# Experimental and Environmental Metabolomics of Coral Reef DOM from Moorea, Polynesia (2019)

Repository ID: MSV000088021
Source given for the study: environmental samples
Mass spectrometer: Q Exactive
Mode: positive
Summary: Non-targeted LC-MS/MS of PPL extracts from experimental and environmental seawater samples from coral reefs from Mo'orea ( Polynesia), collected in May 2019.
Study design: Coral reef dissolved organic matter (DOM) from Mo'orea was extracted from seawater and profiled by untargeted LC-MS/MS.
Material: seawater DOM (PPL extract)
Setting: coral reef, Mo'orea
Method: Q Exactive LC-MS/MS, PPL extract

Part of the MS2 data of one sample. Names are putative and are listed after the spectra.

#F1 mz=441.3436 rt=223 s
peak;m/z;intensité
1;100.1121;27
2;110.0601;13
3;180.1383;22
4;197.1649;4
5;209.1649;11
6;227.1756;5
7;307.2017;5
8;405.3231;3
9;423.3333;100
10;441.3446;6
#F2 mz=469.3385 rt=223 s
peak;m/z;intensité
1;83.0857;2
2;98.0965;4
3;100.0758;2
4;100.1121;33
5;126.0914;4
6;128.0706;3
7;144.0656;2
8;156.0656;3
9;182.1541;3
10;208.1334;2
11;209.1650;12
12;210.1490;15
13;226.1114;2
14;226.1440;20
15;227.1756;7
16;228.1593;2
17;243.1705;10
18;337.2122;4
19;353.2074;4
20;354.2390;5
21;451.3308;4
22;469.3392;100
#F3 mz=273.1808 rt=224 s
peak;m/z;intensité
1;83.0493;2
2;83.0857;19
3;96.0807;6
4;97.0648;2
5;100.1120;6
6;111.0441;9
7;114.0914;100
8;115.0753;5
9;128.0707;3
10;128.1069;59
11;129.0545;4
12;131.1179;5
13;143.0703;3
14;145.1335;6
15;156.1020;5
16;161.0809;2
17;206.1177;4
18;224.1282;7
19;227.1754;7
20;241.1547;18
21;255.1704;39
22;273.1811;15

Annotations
F1 (441.3436): Likely formula C23H44N4O4 ([M+H]+, ion C23H45N4O4+).
Peak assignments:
- m/z 100.1121 C6H14N+
- m/z 110.0601 C6H8NO+
- m/z 180.1383 C11H18NO+
- m/z 209.1649 C12H21N2O+
- m/z 227.1756 C12H23N2O2+
- m/z 423.3333 C23H43N4O3+ (H2O lost)
- m/z 441.3446 precursor
F2 (469.3385): Likely formula C24H44N4O5 ([M+H]+, ion C24H45N4O5+). Estimated probability 0.94.
Peak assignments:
- m/z 83.0857 C6H11+
- m/z 98.0965 C6H12N+
- m/z 100.0758 C5H10NO+
- m/z 100.1121 C6H14N+
- m/z 126.0914 C7H12NO+
- m/z 128.0706 C6H10NO2+
- m/z 144.0656 C6H10NO3+
- m/z 156.0656 C7H10NO3+
- m/z 182.1541 C11H20NO+
- m/z 208.1334 C12H18NO2+
- m/z 209.1650 C12H21N2O+
- m/z 210.1490 C12H20NO2+
- m/z 226.1440 C12H20NO3+
- m/z 227.1756 C12H23N2O2+
- m/z 228.1593 C12H22NO3+
- m/z 243.1705 C12H23N2O3+
- m/z 337.2122 C18H29N2O4+
- m/z 353.2074 C18H29N2O5+
- m/z 354.2390 C18H32N3O4+
- m/z 469.3392 precursor
F3 (273.1808): Likely formula C13H24N2O4 ([M+H]+, ion C13H25N2O4+). Class: Fatty Acyls. Estimated probability 0.98.
Peak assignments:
- m/z 83.0857 C6H11+
- m/z 96.0807 C6H10N+
- m/z 100.1120 C6H14N+
- m/z 111.0441 C6H7O2+
- m/z 114.0914 C6H12NO+
- m/z 115.0753 C6H11O2+
- m/z 128.1069 C7H14NO+
- m/z 129.0545 C6H9O3+
- m/z 131.1179 C6H15N2O+
- m/z 145.1335 C7H17N2O+
- m/z 156.1020 C8H14NO2+
- m/z 224.1282 C12H18NO3+ (CH7NO lost)
- m/z 227.1754 C12H23N2O2+ (CH2O2 lost)
- m/z 241.1547 C12H21N2O3+ (CH4O lost)
- m/z 255.1704 C13H23N2O3+ (H2O lost)
- m/z 273.1811 precursor
